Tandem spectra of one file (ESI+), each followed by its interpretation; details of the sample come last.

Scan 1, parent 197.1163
93.070 -> 12 = C7H9+
95.049 -> 6 = C6H7O+
105.070 -> 9 = C8H9+
107.086 -> 42 = C8H11+
109.101 -> 8 = C8H13+
119.086 -> 6 = C9H11+
133.101 -> 33 = C10H13+
134.104 -> 5
135.117 -> 53 = C10H15+
136.120 -> 8
137.096 -> 9 = C9H13O+
151.112 -> 10 = C10H15O+
152.107 -> 6
161.096 -> 27 = C11H13O+
174.985 -> 6
179.107 -> 100 = C11H15O2+
180.111 -> 16
197.117 -> 98 = C11H17O3+ precursor
Interpretation: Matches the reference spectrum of Loliolide. Formula C11H16O3, ion [M+H]+, structure CC1(C)CC(O)CC2(C)OC(=O)C=C12. (Organoheterocyclic compounds / Benzofurans). Eluted at 286 s.

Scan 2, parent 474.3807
81.070 -> 2 = C6H9+
85.101 -> 2 = C6H13+
87.044 -> 1 = C4H7O2+
95.049 -> 1 = C6H7O+
95.085 -> 3 = C7H11+
100.112 -> 5 = C6H14N+
105.070 -> 1 = C8H9+
109.101 -> 1 = C8H13+
123.080 -> 1 = C8H11O+
133.065 -> 2 = C9H9O+
144.102 -> 5 = C7H14NO2+
149.096 -> 1 = C10H13O+
236.149 -> 10 = C10H22NO5+
313.273 -> 2 = C19H37O3+
445.098 -> 4
459.117 -> 2
460.123 -> 9
474.379 -> 100 = C26H52NO6+ precursor
Interpretation: Lipid: LDGTS 16:0 (C26H51NO6, [M+H]+). Branching and the place of the chain on the backbone are not determined. Eluted at 614 s.

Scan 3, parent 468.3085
86.097 -> 20 = C5H12N+
104.107 -> 87 = C5H14NO+
105.110 -> 5
125.000 -> 7 = C2H6O4P+
184.073 -> 100 = C5H15NO4P+
185.077 -> 6
285.241 -> 3
450.298 -> 10 = C22H45NO6P+
451.302 -> 3
468.310 -> 19 = C22H47NO7P+ precursor
Interpretation: Fragments are those of a lysophosphatidylcholine. Mass fits LPC 14:0, C22H46NO7P, as [M+H]+. Branching and the place of the chain on the backbone are not determined. Eluted at 582 s.

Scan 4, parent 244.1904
81.070 -> 10 = C6H9+
83.086 -> 8 = C6H11+
93.070 -> 4
95.086 -> 8 = C7H11+
97.101 -> 6 = C7H13+
100.076 -> 3
107.086 -> 7 = C8H11+
121.101 -> 6 = C9H13+
163.148 -> 16 = C12H19+
173.132 -> 5 = C13H17+
180.175 -> 31 = C12H22N+
181.159 -> 7 = C12H21O+
181.178 -> 5
198.185 -> 6 = C12H24NO+
208.169 -> 6
226.180 -> 100 = C13H24NO2+
226.217 -> 6
227.184 -> 21
Interpretation: C13H25NO3, [M+H]+: N-Undecanoylglycine or an isomer (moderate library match). CCCCCCCCCCC(=O)NCC(=O)O The spectrum does not place double bonds or branches. Eluted at 442 s.

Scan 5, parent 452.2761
81.070 -> 10 = C6H9+
83.086 -> 4 = C6H11+
87.044 -> 4 = C4H7O2+
89.060 -> 3
93.070 -> 4 = C7H9+
95.086 -> 15 = C7H11+
97.102 -> 3
107.085 -> 4
121.101 -> 8 = C9H13+
123.117 -> 4
125.097 -> 2
135.117 -> 6 = C10H15+
155.011 -> 4
219.211 -> 3
237.221 -> 4
280.262 -> 13
311.257 -> 100 = C19H35O3+
312.260 -> 25
Interpretation: Level 3: LPE 16:1 | C21H42NO7P | [M+H]+. Eluted at 589 s.

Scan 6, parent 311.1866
81.070 -> 3
90.977 -> 3
95.086 -> 3
107.061 -> 4
109.101 -> 3
111.044 -> 3 = C6H7O2+
148.087 -> 4
153.055 -> 11 = C9H8NNa+•
191.105 -> 3 = C10H16NaO2+
209.117 -> 100 = C13H16NNa+•
210.121 -> 18
223.111 -> 4
230.141 -> 3
237.112 -> 91 = C14H16NNaO+•
238.116 -> 13
255.123 -> 16 = C14H18NNaO2+•
256.126 -> 3
293.174 -> 7
Interpretation: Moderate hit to pranolium, CC(C)[N+](C)(C)CC(O)COc1cccc2ccccc12; C18H26NO2 as [M+Na]+. The formula is firmer than the structure. Eluted at 557 s.

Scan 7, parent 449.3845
100.112 -> 14 = C6H14N+ (*NC1CCCCC1)
225.196 -> 100 = C13H25N2O+
226.200 -> 18
Interpretation: Putatively Dicyclohexylurea (C13H24N2O, [2M+H]+): O=C(NC1CCCCC1)NC1CCCCC1 Isomers are not excluded. Eluted at 509 s.

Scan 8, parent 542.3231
86.096 -> 19 = C5H12N+
104.107 -> 79 = C5H14NO+
105.110 -> 5
125.000 -> 7 = C2H6O4P+
184.073 -> 100 = C5H15NO4P+
185.077 -> 5
524.311 -> 6 = C28H47NO6P+
525.316 -> 3
542.322 -> 13 = C28H49NO7P+ precursor
Interpretation: [M+H]+ of LPC 20:5, C28H48NO7P (rule-based lipid annotation). Double-bond position and branching are not determined. Eluted at 586 s.

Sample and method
Source given for the study: environmental samples
Instrument: Q Exactive
Preparation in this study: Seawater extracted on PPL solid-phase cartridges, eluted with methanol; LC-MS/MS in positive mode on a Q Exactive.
Sample: method: positive mode; extract: PPL solid-phase extraction; material: seawater dissolved organic matter
Study: Marine DOM Hawaii K-Bay Survey
